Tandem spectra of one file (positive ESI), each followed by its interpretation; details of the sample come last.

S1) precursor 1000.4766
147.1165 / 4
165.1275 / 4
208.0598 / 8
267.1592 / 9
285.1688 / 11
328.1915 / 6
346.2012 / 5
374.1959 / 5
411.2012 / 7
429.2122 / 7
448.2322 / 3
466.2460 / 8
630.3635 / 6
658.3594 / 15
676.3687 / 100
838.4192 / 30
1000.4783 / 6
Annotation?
Not annotated. RT 5.6 min.

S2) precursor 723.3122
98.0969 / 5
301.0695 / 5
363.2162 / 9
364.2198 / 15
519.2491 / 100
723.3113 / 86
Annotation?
No confident match or formula. RT 5.6 min.

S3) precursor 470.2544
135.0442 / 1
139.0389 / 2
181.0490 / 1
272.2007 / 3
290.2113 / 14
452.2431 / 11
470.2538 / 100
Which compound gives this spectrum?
Best ion formula, uncertain: C27H36NO6+. RT 5.7 min.

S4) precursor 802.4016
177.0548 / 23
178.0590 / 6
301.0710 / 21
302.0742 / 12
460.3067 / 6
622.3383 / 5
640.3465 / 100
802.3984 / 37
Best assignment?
Unassigned. RT 5.7 min.

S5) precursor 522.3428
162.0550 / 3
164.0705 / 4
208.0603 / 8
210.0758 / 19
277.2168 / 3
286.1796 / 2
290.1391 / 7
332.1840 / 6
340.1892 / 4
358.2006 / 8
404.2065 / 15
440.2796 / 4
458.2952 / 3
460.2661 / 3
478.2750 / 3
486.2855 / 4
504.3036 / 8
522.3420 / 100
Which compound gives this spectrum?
No annotation. RT 5.7 min.

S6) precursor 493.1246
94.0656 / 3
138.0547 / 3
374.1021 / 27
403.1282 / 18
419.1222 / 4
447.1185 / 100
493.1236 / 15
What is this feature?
Likely formula C25H20N2O9 ([M+H]+, ion C25H21N2O9+). RT 5.8 min.

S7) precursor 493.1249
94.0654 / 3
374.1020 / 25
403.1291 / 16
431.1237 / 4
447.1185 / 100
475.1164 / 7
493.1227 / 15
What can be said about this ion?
Likely formula C25H20N2O9 ([M+H]+, ion C25H21N2O9+). RT 5.9 min.

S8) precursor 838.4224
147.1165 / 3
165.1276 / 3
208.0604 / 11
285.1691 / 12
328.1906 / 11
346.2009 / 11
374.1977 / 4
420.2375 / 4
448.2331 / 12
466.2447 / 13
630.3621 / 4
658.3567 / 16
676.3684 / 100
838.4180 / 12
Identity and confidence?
Not annotated. RT 5.9 min.

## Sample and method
Source: Baptisia
MS platform: Orbitrap Fusion
Sample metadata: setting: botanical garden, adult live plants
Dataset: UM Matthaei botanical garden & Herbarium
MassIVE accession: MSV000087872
